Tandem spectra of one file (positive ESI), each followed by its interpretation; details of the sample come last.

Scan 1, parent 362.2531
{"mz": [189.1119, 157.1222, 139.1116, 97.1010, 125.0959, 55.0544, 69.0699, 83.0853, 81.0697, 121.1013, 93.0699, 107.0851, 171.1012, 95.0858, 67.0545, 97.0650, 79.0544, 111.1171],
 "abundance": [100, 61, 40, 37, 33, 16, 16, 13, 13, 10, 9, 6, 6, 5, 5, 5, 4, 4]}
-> C18H36NO6+; most likely C18H32O6 as [M+NH4]+. No structure assigned. Class: Fatty Acyls. Confidence 1.00. Eluted at 6.4 min.
Candidates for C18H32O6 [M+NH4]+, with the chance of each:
  O=C(O)CCCCCCCCOC(=O)CCCCCCCC(=O)O (in silico) (10%)
  none of these (90%)

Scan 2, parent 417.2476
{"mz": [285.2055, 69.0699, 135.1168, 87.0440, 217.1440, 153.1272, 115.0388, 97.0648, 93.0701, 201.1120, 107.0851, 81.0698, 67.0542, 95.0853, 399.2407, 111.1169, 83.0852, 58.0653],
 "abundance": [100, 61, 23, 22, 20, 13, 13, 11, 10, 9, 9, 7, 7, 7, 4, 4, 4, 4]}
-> C21H37O8+; most likely C21H36O8 as [M+H]+. No structure assigned. Class: Fatty Acyls. Confidence 0.88. Eluted at 6.5 min.
Candidates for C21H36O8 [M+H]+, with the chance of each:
  CC(C)(COC(=O)CCCCCCCCCC(=O)O)COC(=O)CCCC(=O)O (in silico) (18%)
  none of these (82%)

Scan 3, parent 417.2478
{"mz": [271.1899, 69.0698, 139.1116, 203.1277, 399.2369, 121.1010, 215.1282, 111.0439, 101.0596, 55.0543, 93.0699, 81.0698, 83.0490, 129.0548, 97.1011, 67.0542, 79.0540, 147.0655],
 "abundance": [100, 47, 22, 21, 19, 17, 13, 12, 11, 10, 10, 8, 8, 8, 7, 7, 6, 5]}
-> C21H37O8+; most likely C21H36O8 as [M+H]+. No structure assigned. Confidence 0.98. Eluted at 6.4 min.
Candidates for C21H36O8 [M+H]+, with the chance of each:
  CC(C)(COC(=O)CCCCCCCCC(=O)O)COC(=O)CCCCC(=O)O (in silico) (20%)
  none of these (80%)

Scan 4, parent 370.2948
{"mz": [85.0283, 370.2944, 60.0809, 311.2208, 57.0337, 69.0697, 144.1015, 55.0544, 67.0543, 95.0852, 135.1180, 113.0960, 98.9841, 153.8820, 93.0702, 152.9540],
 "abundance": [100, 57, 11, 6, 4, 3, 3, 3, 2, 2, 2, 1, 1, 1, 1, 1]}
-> Fragments are those of a acylcarnitine. Mass fits CAR 14:1, C21H39NO4, as [M+H]+. Double-bond position and branching are not determined. Eluted at 6.4 min.

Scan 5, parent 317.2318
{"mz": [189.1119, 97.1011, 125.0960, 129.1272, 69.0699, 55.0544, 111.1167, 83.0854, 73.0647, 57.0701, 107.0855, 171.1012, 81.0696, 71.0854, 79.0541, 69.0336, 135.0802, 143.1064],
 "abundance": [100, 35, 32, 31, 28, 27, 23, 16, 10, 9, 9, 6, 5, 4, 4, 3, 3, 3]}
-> C17H33O5+; most likely C17H32O5 as [M+H]+. No structure assigned. Confidence 0.99. Eluted at 6.5 min.

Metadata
Species: Mus musculus
Instrument: Q Exactive
Study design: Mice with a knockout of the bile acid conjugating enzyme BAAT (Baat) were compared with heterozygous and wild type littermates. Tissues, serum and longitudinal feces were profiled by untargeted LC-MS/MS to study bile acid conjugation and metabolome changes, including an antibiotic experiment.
Material: blood serum
Genotype: Baat knockout
Extract: 70% methanol
Project: BAAT knockout mouse metabolome
